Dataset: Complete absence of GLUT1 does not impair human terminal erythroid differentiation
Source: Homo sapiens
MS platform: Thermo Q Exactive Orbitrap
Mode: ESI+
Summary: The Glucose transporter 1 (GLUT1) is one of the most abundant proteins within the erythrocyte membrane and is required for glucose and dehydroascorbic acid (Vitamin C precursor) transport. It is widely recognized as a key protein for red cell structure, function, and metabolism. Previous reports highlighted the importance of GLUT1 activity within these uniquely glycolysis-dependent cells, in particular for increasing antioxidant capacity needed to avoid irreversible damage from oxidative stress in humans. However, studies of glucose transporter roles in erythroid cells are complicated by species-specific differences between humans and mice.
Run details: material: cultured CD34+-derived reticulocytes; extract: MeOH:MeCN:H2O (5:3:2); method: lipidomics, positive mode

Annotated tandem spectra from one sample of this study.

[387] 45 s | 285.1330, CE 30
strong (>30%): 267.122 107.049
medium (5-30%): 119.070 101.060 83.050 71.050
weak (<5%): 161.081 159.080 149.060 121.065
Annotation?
Likely formula C14H20O6 ([M+H]+, ion C14H21O6+). Class: Fatty Acyls. Confidence 1.00.
Structure candidates for C14H20O6 [M+H]+, most likely first: O=C(CCc1ccc(O)cc1)OCC(CO)(CO)CO (in silico): 0.18 | none of these: 0.82
Peak formulas, by exact mass: 71.050: C4H7O+ | 83.050: C5H7O+ | 101.060: C5H9O2+ (loss of C9H12O4) | 107.049: C7H7O+ (loss of C7H14O5) | 119.070: C5H11O3+ (loss of C9H10O3) | 149.060: C9H9O2+ (loss of C5H12O4) | 159.080: C11H11O+ (loss of C3H10O5)

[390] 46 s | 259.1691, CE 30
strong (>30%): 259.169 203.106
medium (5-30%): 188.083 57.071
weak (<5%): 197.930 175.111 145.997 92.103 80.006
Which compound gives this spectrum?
Composition C17H23O2+; not identified further. Confidence 0.99.
Peak formulas, by exact mass: 57.071: C4H9+ | 188.083: C12H12O2+• | 203.106: C13H15O2+ (loss of C4H8) | 259.169: precursor

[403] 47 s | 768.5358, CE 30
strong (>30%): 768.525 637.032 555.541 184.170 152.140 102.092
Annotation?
No annotation.

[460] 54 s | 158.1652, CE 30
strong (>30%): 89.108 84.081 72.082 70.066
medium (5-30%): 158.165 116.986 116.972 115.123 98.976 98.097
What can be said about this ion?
Likely formula C8H19N3 ([M+H]+, ion C8H20N3+). Class: Organonitrogen compounds. Confidence 0.94.
Structure candidates for C8H19N3 [M+H]+, most likely first: NCC=CCNCCCCN (in silico): 0.15 | CNCCCNCC=CCN (in silico): 0.03 | none of these: 0.82
Peak formulas, by exact mass: 70.066: C4H8N+ (loss of C4H12N2) | 72.082: C4H10N+ (loss of C4H10N2) | 84.081: C5H10N+ (loss of C3H10N2) | 89.108: C4H13N2+ (loss of C4H7N) | 98.097: C6H12N+ (loss of C2H8N2) | 115.123: C6H15N2+ (loss of C2H5N) | 158.165: precursor

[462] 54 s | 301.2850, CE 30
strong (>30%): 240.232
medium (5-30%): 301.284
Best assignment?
Composition C17H37N2O2+; not identified further. Confidence 0.95.
Structure candidates for C17H36N2O2 [M+H]+, most likely first: lauramidopropyl dimethylamine oxide, CCCCCCCCCCCC(=O)NCCC[N+](C)(C)[O-]: 0.48 | N-[2-(2-hydroxyethylamino)ethyl]tridecanamide, CCCCCCCCCCCCC(=O)NCCNCCO: 0.07 | N-[3-(2-hydroxyethylamino)propyl]dodecanamide, CCCCCCCCCCCC(=O)NCCCNCCO: 0.05 | none of these: 0.40
Peak formulas, by exact mass: 240.232: C15H30NO+ (loss of C2H7NO) | 301.284: precursor

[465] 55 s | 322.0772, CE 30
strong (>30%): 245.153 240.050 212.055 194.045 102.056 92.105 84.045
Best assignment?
Likely formula C11H15NO10 ([M+H]+, ion C11H16NO10+). Class: Carboxylic acids and derivatives. Confidence 0.96.
Structure candidates for C11H15NO10 [M+H]+, most likely first: O=C(O)CCC(NC(=O)CC(O)(CC(=O)O)C(=O)O)C(=O)O: 0.12 | O=C(O)CCC(NC(=O)C(O)(CC(=O)O)CC(=O)O)C(=O)O: 0.08 | NC(CCC(=O)O)C(=O)OC(CC(=O)O)(CC(=O)O)C(=O)O: 0.06 | none of these: 0.74
Peak formulas, by exact mass: 84.045: C4H6NO+ | 102.056: C4H8NO2+ | 194.045: C9H8NO4+ (loss of C2H8O6) | 212.055: C9H10NO5+ (loss of C2H6O5)

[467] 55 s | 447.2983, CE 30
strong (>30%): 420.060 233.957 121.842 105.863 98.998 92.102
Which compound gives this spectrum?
Unassigned.

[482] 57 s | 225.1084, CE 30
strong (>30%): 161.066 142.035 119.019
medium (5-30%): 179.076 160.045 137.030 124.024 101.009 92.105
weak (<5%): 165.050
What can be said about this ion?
Unassigned.

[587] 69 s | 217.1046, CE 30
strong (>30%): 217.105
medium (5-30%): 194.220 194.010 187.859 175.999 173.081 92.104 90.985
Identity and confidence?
Unassigned.

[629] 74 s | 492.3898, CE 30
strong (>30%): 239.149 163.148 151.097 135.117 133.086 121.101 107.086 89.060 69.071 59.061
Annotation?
Composition C26H54NO7+; not identified further. Confidence 0.93.
Peak formulas, by exact mass: 69.071: C5H9+ | 107.086: C8H11+ | 121.101: C9H13+ | 135.117: C10H15+ | 151.097: C6H15O4+ | 163.148: C12H19+ | 239.149: C10H23O6+

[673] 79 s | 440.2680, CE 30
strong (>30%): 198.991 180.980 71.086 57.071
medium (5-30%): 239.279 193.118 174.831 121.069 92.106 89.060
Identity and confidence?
Level 3: C20H38O7S | [M+NH4]+ | Docusate or isomer | CCCCC(CC)COC(=O)CC(C(=O)OCC(CC)CCCC)S(=O)(=O)O. Compound class: Lipids and lipid-like molecules > Fatty Acyls.
Peak formulas, by exact mass: 57.071: C4H9+ | 71.086: C5H11+ | 180.980: C4H5O6S+ | 198.991: C4H7O7S+

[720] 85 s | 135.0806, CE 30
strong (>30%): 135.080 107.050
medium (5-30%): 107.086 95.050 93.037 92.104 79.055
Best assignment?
Composition C9H11O+; not identified further. Class: Phenol ethers. May be an in-source fragment. Confidence 1.00.
Peak formulas, by exact mass: 79.055: C6H7+ (loss of C3H4O) | 95.050: C6H7O+ (loss of C3H4) | 107.050: C7H7O+ (loss of C2H4) | 107.086: C8H11+ (loss of CO) | 135.080: precursor

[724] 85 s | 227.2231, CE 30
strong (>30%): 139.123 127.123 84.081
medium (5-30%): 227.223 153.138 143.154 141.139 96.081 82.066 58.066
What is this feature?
Likely formula C12H26N4 ([M+H]+, ion C12H27N4+). Confidence 0.99.
Structure candidates for C12H26N4 [M+H]+, most likely first: 1,5,9,13-tetrazacyclohexadec-13-ene, C1=NCCCNCCCNCCCNCC1: 0.28 | 2-[4-(1,3-diazinan-2-yl)butyl]-1,3-diazinane, C1CNC(CCCCC2NCCCN2)NC1: 0.06 | 1,4,8,11-tetrazabicyclo[6.6.2]hexadecane, C1CNCCN2CCCNCCN(C1)CC2: 0.05 | 1-[4-(1,3-diazinan-2-yl)butyl]-1,3-diazinane, C1CNC(CCCCN2CCCNC2)NC1: 0.03 | none of these: 0.58
Peak formulas, by exact mass: 58.066: C3H8N+ (loss of C9H19N3) | 82.066: C5H8N+ (loss of C7H19N3) | 84.081: C5H10N+ (loss of C7H17N3) | 96.081: C6H10N+ (loss of C6H17N3) | 127.123: C7H15N2+ (loss of C5H12N2) | 139.123: C8H15N2+ (loss of C4H12N2) | 141.139: C8H17N2+ (loss of C4H10N2) | 143.154: C8H19N2+ (loss of C4H8N2) | 153.138: C9H17N2+ (loss of C3H10N2) | 227.223: precursor

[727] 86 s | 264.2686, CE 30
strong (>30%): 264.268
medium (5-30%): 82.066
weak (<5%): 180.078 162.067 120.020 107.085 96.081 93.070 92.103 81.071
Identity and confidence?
Composition C18H34N+; not identified further. Confidence 0.99.
Peak formulas, by exact mass: 81.071: C6H9+ (loss of C12H25N) | 82.066: C5H8N+ (loss of C13H26) | 93.070: C7H9+ (loss of C11H25N) | 96.081: C6H10N+ (loss of C12H24) | 107.085: C8H11+ (loss of C10H23N) | 264.268: precursor

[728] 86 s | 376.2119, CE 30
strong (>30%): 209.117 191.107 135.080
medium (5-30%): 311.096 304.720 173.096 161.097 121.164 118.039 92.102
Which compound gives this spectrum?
Composition C21H30NO5+; not identified further. This ion alone may not settle the call. Confidence 0.97.
Peak formulas, by exact mass: 135.080: C9H11O+ | 161.097: C11H13O+ | 173.096: C12H13O+ | 191.107: C12H15O2+ (loss of C9H15NO3)

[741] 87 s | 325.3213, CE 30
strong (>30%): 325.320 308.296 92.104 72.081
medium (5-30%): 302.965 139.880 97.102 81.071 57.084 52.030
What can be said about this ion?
Composition C20H41N2O+; not identified further. Confidence 0.98.
Peak formulas, by exact mass: 72.081: C4H10N+ | 81.071: C6H9+ | 97.102: C7H13+ | 308.296: C20H38NO+ (loss of NH3) | 325.320: precursor

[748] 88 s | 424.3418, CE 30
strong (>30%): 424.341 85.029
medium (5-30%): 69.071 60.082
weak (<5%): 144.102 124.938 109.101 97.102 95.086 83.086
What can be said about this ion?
Composition C25H46NO4+; not identified further. Class: Fatty Acyls. Confidence 1.00.
Peak formulas, by exact mass: 60.082: C3H10N+ | 69.071: C5H9+ | 83.086: C6H11+ | 85.029: C4H5O2+ | 424.341: precursor

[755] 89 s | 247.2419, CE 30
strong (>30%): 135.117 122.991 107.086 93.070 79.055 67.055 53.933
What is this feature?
Composition C18H31+; not identified further. Confidence 0.96.
Peak formulas, by exact mass: 67.055: C5H7+ (loss of C13H24) | 79.055: C6H7+ (loss of C12H24) | 93.070: C7H9+ (loss of C11H22) | 107.086: C8H11+ (loss of C10H20) | 135.117: C10H15+ (loss of C8H16)

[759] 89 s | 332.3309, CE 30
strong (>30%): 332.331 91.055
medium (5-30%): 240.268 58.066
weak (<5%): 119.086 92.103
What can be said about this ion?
[M]+ of C23H42N: Benzyl-dimethyl-tetradecylammonium, CCCCCCCCCCCCCC[N+](C)(C)Cc1ccccc1, or an isomer much like it. Class: Benzene and substituted derivatives. Confidence 0.97.
Structure candidates for C23H42N [M]+, most likely first: Benzyl-dimethyl-tetradecylammonium, CCCCCCCCCCCCCC[N+](C)(C)Cc1ccccc1: 0.97 | none of these: 0.03
Peak formulas, by exact mass: 58.066: C3H8N+ | 91.055: C7H7+ | 332.331: precursor

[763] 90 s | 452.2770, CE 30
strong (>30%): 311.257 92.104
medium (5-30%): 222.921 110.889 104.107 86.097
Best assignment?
Level 3: LPE 16:1 | C21H42NO7P | [M+H]+.

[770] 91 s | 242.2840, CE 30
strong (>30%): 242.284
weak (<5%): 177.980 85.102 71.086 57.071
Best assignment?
Composition C16H36N+; not identified further. Class: Organonitrogen compounds. Confidence 1.00.
Peak formulas, by exact mass: 57.071: C4H9+ (loss of C12H27N) | 71.086: C5H11+ (loss of C11H25N) | 85.102: C6H13+ (loss of C10H23N) | 242.284: precursor

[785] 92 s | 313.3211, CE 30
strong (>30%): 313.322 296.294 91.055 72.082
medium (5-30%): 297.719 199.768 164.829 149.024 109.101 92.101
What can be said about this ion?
Likely formula C19H40N2O ([M+H]+, ion C19H41N2O+). Confidence 0.96.
Structure candidates for C19H40N2O [M+H]+, most likely first: putrescine-C15:0, CCCCCCCCCCCCCCC(=O)NCCCCN (in silico): 0.09 | N-(3-aminopropyl)hexadecanamide, CCCCCCCCCCCCCCCC(=O)NCCCN: 0.04 | none of these: 0.87
Peak formulas, by exact mass: 72.082: C4H10N+ | 91.055: C7H7+ | 109.101: C8H13+ | 296.294: C19H38NO+ (loss of NH3) | 313.322: precursor

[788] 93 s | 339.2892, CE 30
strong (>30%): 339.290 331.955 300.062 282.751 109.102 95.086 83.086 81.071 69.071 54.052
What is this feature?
Composition C21H39O3+; not identified further. Confidence 1.00.
Structure candidates for C21H38O3 [M+H]+, most likely first: Glycidyl oleate, CCCCCCCCC=CCCCCCCCC(=O)OCC1CO1: 0.30 | none of these: 0.70
Peak formulas, by exact mass: 69.071: C5H9+ | 81.071: C6H9+ | 83.086: C6H11+ | 95.086: C7H11+ | 109.102: C8H13+ | 339.290: precursor

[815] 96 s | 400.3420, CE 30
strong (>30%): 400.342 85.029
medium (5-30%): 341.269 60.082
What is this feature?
Composition C23H46NO4+; not identified further. Class: Fatty Acyls. Confidence 1.00.
Peak formulas, by exact mass: 60.082: C3H10N+ | 85.029: C4H5O2+ | 341.269: C20H37O4+ (loss of C3H9N) | 400.342: precursor

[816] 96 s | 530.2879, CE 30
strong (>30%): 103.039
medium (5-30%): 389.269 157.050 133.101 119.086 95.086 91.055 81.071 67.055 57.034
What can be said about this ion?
Composition C26H45NO8P+; not identified further. Class: Glycerophospholipids. Confidence 0.92.
Peak formulas, by exact mass: 57.034: C3H5O+ | 67.055: C5H7+ | 81.071: C6H9+ | 91.055: C7H7+ | 95.086: C7H11+ | 103.039: C4H7O3+ | 119.086: C9H11+ | 133.101: C10H13+ | 157.050: C7H9O4+ | 389.269: C24H37O4+ (loss of C2H8NO4P)

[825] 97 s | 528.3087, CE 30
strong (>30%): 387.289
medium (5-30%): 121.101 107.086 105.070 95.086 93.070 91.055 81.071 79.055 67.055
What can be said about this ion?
Fragments are those of a lysophosphatidylethanolamine. Mass fits LPE 22:5, C27H46NO7P, as [M+H]+.
Peak formulas, by exact mass: 67.055: C5H7+ | 79.055: C6H7+ | 81.071: C6H9+ | 91.055: C7H7+ | 93.070: C7H9+ | 95.086: C7H11+ | 105.070: C8H9+ | 107.086: C8H11+ | 121.101: C9H13+ | 387.289: C25H39O3+ (loss of C2H8NO4P)

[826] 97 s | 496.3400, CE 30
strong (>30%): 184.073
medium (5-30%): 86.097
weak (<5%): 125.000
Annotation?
Composition C24H51NO7P+; not identified further. Class: Glycerophospholipids. Confidence 0.99.
Peak formulas, by exact mass: 86.097: C5H12N+ | 184.073: C5H15NO4P+

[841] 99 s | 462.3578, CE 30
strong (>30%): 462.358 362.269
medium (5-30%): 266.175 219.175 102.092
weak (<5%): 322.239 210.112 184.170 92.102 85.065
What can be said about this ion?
Composition C28H48NO4+; not identified further. Confidence 0.99.
Peak formulas, by exact mass: 85.065: C5H9O+ | 102.092: C5H12NO+ | 184.170: C11H22NO+ | 210.112: C11H16NO3+ | 219.175: C15H23O+ | 266.175: C15H24NO3+ (loss of C13H24O) | 322.239: C19H32NO3+ (loss of C9H16O) | 362.269: C22H36NO3+ (loss of C6H12O) | 462.358: precursor

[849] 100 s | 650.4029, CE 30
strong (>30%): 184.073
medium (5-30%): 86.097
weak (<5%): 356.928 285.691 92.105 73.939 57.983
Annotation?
Composition C32H61NO10P+; not identified further. Class: Glycerophospholipids. Confidence 0.99.
Peak formulas, by exact mass: 86.097: C5H12N+ | 184.073: C5H15NO4P+

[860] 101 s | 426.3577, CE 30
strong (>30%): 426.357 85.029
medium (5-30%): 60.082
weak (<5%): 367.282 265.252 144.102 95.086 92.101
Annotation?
Composition C25H48NO4+; not identified further. Class: Fatty Acyls. Confidence 1.00.
Peak formulas, by exact mass: 60.082: C3H10N+ | 85.029: C4H5O2+ | 144.102: C7H14NO2+ | 426.357: precursor
